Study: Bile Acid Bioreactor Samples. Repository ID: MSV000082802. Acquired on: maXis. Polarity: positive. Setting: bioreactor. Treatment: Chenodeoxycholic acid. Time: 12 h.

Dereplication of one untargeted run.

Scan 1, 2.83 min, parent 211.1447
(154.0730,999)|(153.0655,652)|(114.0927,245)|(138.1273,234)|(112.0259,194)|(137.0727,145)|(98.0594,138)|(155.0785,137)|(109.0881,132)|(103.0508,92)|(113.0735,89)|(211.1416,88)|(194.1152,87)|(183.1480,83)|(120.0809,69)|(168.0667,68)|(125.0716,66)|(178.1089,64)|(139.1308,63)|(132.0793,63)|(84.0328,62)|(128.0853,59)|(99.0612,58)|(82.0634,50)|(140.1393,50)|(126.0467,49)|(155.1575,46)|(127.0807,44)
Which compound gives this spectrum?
The ion is C11H19N2O2+. Confidence 1.00.
Peaks: m/z 82.0634 C5H8N+; m/z 98.0594 C5H8NO+; m/z 103.0508 C3H7N2O2+; m/z 114.0927 C6H12NO+ (loss of C5H7NO); m/z 120.0809 C8H10N+ (loss of C3H9NO2); m/z 125.0716 C6H9N2O+ (loss of C5H10O); m/z 132.0793 C9H10N+ (loss of C2H9NO2); m/z 137.0727 C7H9N2O+ (loss of C4H10O); m/z 138.1273 C9H16N+ (loss of C2H3NO2); m/z 153.0655 C7H9N2O2+ (loss of C4H10); m/z 183.1480 C10H19N2O+ (loss of CO); m/z 194.1152 C11H16NO2+ (loss of NH3); m/z 211.1416 C11H19N2O2+ (precursor)

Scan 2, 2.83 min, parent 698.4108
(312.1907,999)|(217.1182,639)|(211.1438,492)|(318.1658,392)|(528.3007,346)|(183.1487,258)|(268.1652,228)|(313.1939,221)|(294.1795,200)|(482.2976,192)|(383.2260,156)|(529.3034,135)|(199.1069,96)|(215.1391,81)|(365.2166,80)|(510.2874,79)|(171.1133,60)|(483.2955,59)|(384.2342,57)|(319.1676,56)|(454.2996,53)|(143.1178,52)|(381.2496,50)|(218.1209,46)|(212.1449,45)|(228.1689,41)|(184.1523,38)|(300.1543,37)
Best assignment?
C32H56N7O10+; most likely C32H55N7O10 as [M+H]+. No structure assigned. Class: Polypeptides. Confidence 0.99.
Peaks: m/z 143.1178 C7H15N2O+; m/z 171.1133 C8H15N2O2+; m/z 183.1487 C10H19N2O+; m/z 199.1069 C9H15N2O3+; m/z 211.1438 C11H19N2O2+; m/z 215.1391 C10H19N2O3+; m/z 228.1689 C11H22N3O2+; m/z 268.1652 C13H22N3O3+

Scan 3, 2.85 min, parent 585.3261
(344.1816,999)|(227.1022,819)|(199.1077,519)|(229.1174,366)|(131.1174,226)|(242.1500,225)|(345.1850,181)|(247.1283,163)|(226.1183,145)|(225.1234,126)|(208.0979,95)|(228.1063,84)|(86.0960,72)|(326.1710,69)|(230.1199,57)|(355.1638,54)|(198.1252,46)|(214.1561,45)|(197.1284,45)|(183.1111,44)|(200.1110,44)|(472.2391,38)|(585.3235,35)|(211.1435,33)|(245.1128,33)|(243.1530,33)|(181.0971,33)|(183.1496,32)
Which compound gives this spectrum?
C26H45N6O9+; most likely C26H44N6O9 as [M+H]+. No structure assigned. Confidence 0.98.
Peaks: m/z 86.0960 C5H12N+; m/z 131.1174 C6H15N2O+; m/z 197.1284 C10H17N2O2+; m/z 199.1077 C9H15N2O3+; m/z 208.0979 C11H14NO3+; m/z 214.1561 C10H20N3O2+; m/z 225.1234 C11H17N2O3+; m/z 226.1183 C10H16N3O3+; m/z 242.1500 C11H20N3O3+; m/z 326.1710 C15H24N3O5+; m/z 355.1638 C15H23N4O6+; m/z 585.3235 C26H45N6O9+ (precursor)
